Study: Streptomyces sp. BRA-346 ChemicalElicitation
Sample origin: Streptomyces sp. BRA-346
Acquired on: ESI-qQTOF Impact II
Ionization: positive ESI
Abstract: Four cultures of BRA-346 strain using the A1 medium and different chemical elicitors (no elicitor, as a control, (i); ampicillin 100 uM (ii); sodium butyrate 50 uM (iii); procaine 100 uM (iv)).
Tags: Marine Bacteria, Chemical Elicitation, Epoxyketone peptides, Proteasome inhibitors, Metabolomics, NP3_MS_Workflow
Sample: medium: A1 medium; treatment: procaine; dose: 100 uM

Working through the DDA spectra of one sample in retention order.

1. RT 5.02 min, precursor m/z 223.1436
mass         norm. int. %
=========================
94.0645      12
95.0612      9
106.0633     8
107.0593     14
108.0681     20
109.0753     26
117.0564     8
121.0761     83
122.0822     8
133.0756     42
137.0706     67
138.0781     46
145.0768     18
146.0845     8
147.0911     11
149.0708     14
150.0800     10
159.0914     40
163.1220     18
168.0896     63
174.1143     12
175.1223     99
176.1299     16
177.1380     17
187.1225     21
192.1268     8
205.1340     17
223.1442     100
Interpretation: Composition C12H19N2O2+; not identified further. Estimated probability 0.99.
Fragment ions: 223.1442 = precursor | 205.1340 = C12H17N2O+ | 187.1225 = C12H15N2+ | 177.1380 = C11H17N2+ | 176.1299 = C11H16N2+• | 175.1223 = C11H15N2+ | 174.1143 = C11H14N2+• | 168.0896 = C8H12N2O2+• | 163.1220 = C10H15N2+ | 159.0914 = C10H11N2+ | 149.0708 = C8H9N2O+ | 147.0911 = C9H11N2+ | 145.0768 = C9H9N2+ | 138.0781 = C7H10N2O+• | 137.0706 = C7H9N2O+ | 133.0756 = C8H9N2+ | 121.0761 = C7H9N2+ | 109.0753 = C6H9N2+ | 108.0681 = C6H8N2+• | 107.0593 = C6H7N2+ | 95.0612 = C5H7N2+ | 94.0645 = C6H8N+

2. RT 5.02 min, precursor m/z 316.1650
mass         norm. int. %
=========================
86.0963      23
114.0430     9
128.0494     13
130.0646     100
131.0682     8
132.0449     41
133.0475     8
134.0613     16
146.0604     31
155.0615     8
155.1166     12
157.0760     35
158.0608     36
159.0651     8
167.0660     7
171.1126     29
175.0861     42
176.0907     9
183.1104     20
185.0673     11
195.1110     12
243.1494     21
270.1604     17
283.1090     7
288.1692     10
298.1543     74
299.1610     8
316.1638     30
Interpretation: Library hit: C(C(C)C)C1NC(=O)C2CC3(O)c4ccccc4NC3N2C1=O; C17H21N3O3; [M+H]+. A positional isomer or stereoisomer could give the same spectrum. (Organoheterocyclic compounds > Indoles and derivatives).
Fragment ions: 316.1638 = precursor | 298.1543 = C17H20N3O2+ | 288.1692 = C16H22N3O2+ | 270.1604 = C16H20N3O+ | 243.1494 = C15H19N2O+ | 195.1110 = C10H15N2O2+ | 175.0861 = C10H11N2O+ | 171.1126 = C8H15N2O2+ | 157.0760 = C10H9N2+ | 155.1166 = C8H15N2O+ | 146.0604 = C9H8NO+ | 132.0449 = C8H6NO+ | 130.0646 = C9H8N+ | 128.0494 = C9H6N+ | 86.0963 = C5H12N+

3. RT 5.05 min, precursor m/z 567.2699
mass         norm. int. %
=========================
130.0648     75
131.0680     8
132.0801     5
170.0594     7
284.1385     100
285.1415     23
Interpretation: Composition C32H35N6O4+; not identified further. Class: Carboxylic acids and derivatives. Estimated probability 1.00.
Fragment ions: 284.1385 = C16H18N3O2+ | 170.0594 = C11H8NO+ | 132.0801 = C9H10N+ | 130.0648 = C9H8N+

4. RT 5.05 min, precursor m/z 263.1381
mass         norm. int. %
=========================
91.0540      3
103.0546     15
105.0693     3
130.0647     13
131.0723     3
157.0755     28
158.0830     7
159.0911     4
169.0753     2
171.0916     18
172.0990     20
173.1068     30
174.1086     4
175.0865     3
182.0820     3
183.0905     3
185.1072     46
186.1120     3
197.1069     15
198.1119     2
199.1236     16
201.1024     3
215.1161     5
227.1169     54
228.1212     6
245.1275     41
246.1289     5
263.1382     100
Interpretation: Composition C14H19N2O3+; not identified further. Estimated probability 1.00.
Fragment ions: 263.1382 = precursor | 245.1275 = C14H17N2O2+ | 227.1169 = C14H15N2O+ | 215.1161 = C13H15N2O+ | 201.1024 = C12H13N2O+ | 199.1236 = C13H15N2+ | 197.1069 = C13H13N2+ | 185.1072 = C12H13N2+ | 183.0905 = C12H11N2+ | 175.0865 = C10H11N2O+ | 173.1068 = C11H13N2+ | 172.0990 = C11H12N2+• | 171.0916 = C11H11N2+ | 169.0753 = C11H9N2+ | 159.0911 = C10H11N2+ | 158.0830 = C10H10N2+• | 157.0755 = C10H9N2+ | 130.0647 = C9H8N+ | 105.0693 = C8H9+ | 103.0546 = C8H7+ | 91.0540 = C7H7+

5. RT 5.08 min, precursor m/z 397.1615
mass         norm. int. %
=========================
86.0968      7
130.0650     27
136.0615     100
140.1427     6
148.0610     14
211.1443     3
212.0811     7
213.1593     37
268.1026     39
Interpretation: C19H21N6O4+; most likely C19H20N6O4 as [M+H]+. No structure assigned. Class: Purine nucleosides. Estimated probability 0.96.
Structure candidates for C19H20N6O4 [M+H]+, most likely first: OCC1OC(n2cnc3c(NCc4c[nH]c5ccccc45)ncnc32)C(O)C1O (in silico): 0.22 | other: 0.78
Fragment ions: 268.1026 = C10H14N5O4+ | 212.0811 = C12H10N3O+ | 136.0615 = C5H6N5+ | 130.0650 = C9H8N+ | 86.0968 = C5H12N+

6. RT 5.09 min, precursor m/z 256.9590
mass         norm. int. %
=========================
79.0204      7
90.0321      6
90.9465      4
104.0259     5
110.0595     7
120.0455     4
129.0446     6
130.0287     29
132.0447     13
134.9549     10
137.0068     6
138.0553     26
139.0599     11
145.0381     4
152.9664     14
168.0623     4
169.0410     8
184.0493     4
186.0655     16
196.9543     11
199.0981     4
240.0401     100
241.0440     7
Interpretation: Unassigned.

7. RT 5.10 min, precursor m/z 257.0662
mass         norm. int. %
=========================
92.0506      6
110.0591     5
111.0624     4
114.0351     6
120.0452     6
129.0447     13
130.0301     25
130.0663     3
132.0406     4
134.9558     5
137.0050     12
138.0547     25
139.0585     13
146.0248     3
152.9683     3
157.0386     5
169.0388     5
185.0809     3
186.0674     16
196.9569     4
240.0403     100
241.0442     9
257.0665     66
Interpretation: C12H9N4O3+; most likely C12H8N4O3 as [M+H]+. No structure assigned. Estimated probability 0.92.
Fragment ions: 257.0665 = precursor | 157.0386 = C9H5N2O+ | 129.0447 = C8H5N2+ | 120.0452 = C7H6NO+

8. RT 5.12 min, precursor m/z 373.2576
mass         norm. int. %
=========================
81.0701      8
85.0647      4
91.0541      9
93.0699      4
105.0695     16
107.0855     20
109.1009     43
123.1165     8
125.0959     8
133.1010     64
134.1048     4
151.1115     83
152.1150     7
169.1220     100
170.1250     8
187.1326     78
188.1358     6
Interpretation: Composition C20H37O6+; not identified further. Estimated probability 0.99.
Fragment ions: 187.1326 = C10H19O3+ | 169.1220 = C10H17O2+ | 151.1115 = C10H15O+ | 133.1010 = C10H13+ | 125.0959 = C8H13O+ | 123.1165 = C9H15+ | 109.1009 = C8H13+ | 107.0855 = C8H11+ | 105.0695 = C8H9+ | 91.0541 = C7H7+ | 81.0701 = C6H9+

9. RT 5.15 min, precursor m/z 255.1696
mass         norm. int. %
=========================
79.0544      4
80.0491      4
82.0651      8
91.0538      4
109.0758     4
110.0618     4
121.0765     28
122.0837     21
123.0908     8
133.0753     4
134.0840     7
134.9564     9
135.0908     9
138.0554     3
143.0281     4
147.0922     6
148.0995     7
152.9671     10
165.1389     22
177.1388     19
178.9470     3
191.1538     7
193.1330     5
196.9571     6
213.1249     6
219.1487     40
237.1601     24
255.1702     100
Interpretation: C13H23N2O3+; most likely C13H22N2O3 as [M+H]+. No structure assigned. Estimated probability 0.83.
Fragment ions: 255.1702 = precursor | 237.1601 = C13H21N2O2+ | 219.1487 = C13H19N2O+ | 193.1330 = C11H17N2O+ | 191.1538 = C12H19N2+ | 177.1388 = C11H17N2+ | 165.1389 = C10H17N2+ | 148.0995 = C9H12N2+• | 138.0554 = C7H8NO2+ | 135.0908 = C8H11N2+ | 134.0840 = C8H10N2+• | 133.0753 = C8H9N2+ | 123.0908 = C7H11N2+ | 122.0837 = C7H10N2+• | 121.0765 = C7H9N2+ | 109.0758 = C6H9N2+ | 91.0538 = C7H7+ | 82.0651 = C5H8N+ | 80.0491 = C5H6N+ | 79.0544 = C6H7+

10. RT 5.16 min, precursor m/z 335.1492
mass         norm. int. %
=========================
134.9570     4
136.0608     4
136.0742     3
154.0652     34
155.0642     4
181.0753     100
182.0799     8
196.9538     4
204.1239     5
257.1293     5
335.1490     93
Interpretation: No annotation.

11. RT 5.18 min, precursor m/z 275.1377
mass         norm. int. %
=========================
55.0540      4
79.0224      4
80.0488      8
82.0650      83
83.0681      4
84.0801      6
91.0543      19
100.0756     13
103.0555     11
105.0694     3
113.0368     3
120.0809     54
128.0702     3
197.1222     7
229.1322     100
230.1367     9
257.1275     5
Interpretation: C15H19N2O3+; most likely C15H18N2O3 as [M+H]+. No structure assigned. Class: Carboxylic acids and derivatives. Estimated probability 0.95.
Fragment ions: 257.1275 = C15H17N2O2+ | 229.1322 = C14H17N2O+ | 120.0809 = C8H10N+ | 100.0756 = C5H10NO+ | 91.0543 = C7H7+ | 84.0801 = C5H10N+ | 82.0650 = C5H8N+ | 80.0488 = C5H6N+ | 55.0540 = C4H7+

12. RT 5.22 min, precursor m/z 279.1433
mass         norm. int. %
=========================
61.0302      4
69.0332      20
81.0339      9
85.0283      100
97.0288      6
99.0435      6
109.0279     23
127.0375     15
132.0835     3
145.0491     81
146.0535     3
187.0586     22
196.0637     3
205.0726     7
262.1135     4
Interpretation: C12H23O7+; most likely C12H22O7 as [M+H]+. No structure assigned. Estimated probability 0.94.
Fragment ions: 145.0491 = C6H9O4+ | 127.0375 = C6H7O3+ | 109.0279 = C6H5O2+ | 99.0435 = C5H7O2+ | 97.0288 = C5H5O2+ | 85.0283 = C4H5O2+ | 81.0339 = C5H5O+ | 69.0332 = C4H5O+

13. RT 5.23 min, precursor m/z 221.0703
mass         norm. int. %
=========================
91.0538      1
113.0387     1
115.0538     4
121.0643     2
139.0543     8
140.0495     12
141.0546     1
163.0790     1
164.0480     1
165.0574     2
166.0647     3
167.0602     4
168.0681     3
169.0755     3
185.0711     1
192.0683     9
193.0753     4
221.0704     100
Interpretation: C14H9N2O+; most likely C14H8N2O as [M+H]+. No structure assigned. Estimated probability 0.88.
Structure candidates for C14H8N2O [M+H]+, most likely first: O=c1ccn2c3ccccc3c3ccnc1c32: 0.18 | Canthin-6-one, O=c1ccc2nccc3c4ccccc4n1c23: 0.11 | other: 0.71
Fragment ions: 221.0704 = precursor | 193.0753 = C13H9N2+ | 192.0683 = C13H8N2+• | 168.0681 = C11H8N2+• | 167.0602 = C11H7N2+ | 166.0647 = C12H8N+ | 165.0574 = C12H7N+• | 140.0495 = C10H6N+ | 139.0543 = C11H7+ | 113.0387 = C9H5+

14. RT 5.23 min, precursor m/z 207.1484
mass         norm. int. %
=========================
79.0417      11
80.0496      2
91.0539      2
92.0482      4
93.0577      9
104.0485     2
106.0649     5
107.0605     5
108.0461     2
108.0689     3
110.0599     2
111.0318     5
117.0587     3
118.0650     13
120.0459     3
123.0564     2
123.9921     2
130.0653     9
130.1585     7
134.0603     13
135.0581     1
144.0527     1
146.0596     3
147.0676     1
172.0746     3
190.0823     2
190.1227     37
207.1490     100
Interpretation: C12H19N2O+; most likely C12H18N2O as [M+H]+. No structure assigned. Estimated probability 0.92.
Structure candidates for C12H18N2O [M+H]+, most likely first: 2-hexylpyridine-3-carboxamide, CCCCCCc1ncccc1C(N)=O: 0.32 | 4-hexylpyridine-3-carboxamide, CCCCCCc1ccncc1C(N)=O: 0.27 | other: 0.41
Fragment ions: 207.1490 = precursor | 190.1227 = C12H16NO+ | 134.0603 = C8H8NO+ | 130.0653 = C9H8N+ | 118.0650 = C8H8N+ | 110.0599 = C6H8NO+ | 107.0605 = C6H7N2+ | 106.0649 = C7H8N+ | 104.0485 = C7H6N+ | 93.0577 = C6H7N+• | 92.0482 = C6H6N+ | 91.0539 = C7H7+ | 80.0496 = C5H6N+ | 79.0417 = C5H5N+•

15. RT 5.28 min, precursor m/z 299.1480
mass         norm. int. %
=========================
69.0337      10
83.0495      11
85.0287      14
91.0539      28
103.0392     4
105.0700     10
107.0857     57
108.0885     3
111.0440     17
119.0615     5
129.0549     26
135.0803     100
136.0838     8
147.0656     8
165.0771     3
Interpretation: C15H23O6+; most likely C15H22O6 as [M+H]+. No structure assigned. Estimated probability 0.96.
Structure candidates for C15H22O6 [M+H]+, most likely first: Cc1ccc(C2OCC(O)C(C(O)C(O)CO)O2)cc1C: 0.17 | Cc1ccc(C2OC(CO)C(O)C(C(O)CO)O2)cc1C: 0.08 | Cc1ccc(C2OCC(O)C(C(O)C(O)CO)O2)c(C)c1: 0.06 | other: 0.69
Fragment ions: 147.0656 = C6H11O4+ | 135.0803 = C9H11O+ | 129.0549 = C6H9O3+ | 111.0440 = C6H7O2+ | 107.0857 = C8H11+ | 105.0700 = C8H9+ | 91.0539 = C7H7+ | 85.0287 = C4H5O2+ | 83.0495 = C5H7O+ | 69.0337 = C4H5O+

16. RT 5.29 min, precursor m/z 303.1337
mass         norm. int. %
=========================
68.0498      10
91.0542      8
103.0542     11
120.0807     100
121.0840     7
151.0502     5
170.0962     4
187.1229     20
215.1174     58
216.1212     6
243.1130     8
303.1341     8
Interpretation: C16H19N2O4+; most likely C16H18N2O4 as [M+H]+. No structure assigned. Class: Carboxylic acids and derivatives. Estimated probability 0.99.
Fragment ions: 303.1341 = precursor | 243.1130 = C14H15N2O2+ | 215.1174 = C13H15N2O+ | 187.1229 = C12H15N2+ | 151.0502 = C7H7N2O2+ | 120.0807 = C8H10N+ | 103.0542 = C8H7+ | 91.0542 = C7H7+ | 68.0498 = C4H6N+

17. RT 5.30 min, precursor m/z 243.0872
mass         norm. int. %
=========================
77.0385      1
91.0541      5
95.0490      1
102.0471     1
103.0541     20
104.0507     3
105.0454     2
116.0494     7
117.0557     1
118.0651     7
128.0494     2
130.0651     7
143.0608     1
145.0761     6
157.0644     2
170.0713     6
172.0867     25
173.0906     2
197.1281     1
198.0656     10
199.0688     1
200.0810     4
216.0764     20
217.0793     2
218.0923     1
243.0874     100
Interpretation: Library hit: lumichrome; C12H10N4O2; [M+H]+; Cc1cc2nc3nc(O)nc(O)c3nc2cc1C. (Organoheterocyclic compounds > Pteridines and derivatives).
Fragment ions: 243.0874 = precursor | 216.0764 = C11H10N3O2+ | 200.0810 = C11H10N3O+ | 198.0656 = C11H8N3O+ | 172.0867 = C10H10N3+ | 170.0713 = C10H8N3+ | 145.0761 = C9H9N2+ | 143.0608 = C9H7N2+ | 130.0651 = C9H8N+ | 118.0651 = C8H8N+ | 116.0494 = C8H6N+ | 103.0541 = C8H7+ | 95.0490 = C6H7O+ | 91.0541 = C7H7+

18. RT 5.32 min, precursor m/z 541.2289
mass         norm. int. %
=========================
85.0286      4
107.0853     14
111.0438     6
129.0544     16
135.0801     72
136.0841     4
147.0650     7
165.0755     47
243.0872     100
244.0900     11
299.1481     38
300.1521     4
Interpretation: Unassigned.

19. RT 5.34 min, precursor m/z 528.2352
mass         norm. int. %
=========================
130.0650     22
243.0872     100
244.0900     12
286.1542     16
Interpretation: Unknown.

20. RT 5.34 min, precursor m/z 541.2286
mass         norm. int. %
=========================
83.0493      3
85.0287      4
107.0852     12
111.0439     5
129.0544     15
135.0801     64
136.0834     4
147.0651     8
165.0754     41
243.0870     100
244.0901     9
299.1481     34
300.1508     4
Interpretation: No annotation.

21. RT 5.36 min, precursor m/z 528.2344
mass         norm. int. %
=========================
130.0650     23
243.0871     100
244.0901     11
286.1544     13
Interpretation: Unassigned.

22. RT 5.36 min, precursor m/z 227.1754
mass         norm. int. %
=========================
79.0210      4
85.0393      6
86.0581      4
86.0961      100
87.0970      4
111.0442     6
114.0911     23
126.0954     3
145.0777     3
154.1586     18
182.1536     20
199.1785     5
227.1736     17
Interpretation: C12H23N2O2+; most likely C12H22N2O2 as [M+H]+. No structure assigned. Class: Carboxylic acids and derivatives. Estimated probability 0.96.
Structure candidates for C12H22N2O2 [M+H]+, most likely first: Cyclo(L-leucyl-leucyl), CC(C)CC1NC(=O)C(CC(C)C)NC1=O: 0.51 | Cyclo-(Leu-Ile), CCC(C)C1N=C(O)C(CC(C)C)N=C1O: 0.04 | other: 0.45
Fragment ions: 227.1736 = precursor | 199.1785 = C11H23N2O+ | 182.1536 = C11H20NO+ | 154.1586 = C10H20N+ | 114.0911 = C6H12NO+ | 111.0442 = C6H7O2+ | 86.0961 = C5H12N+ | 85.0393 = C3H5N2O+
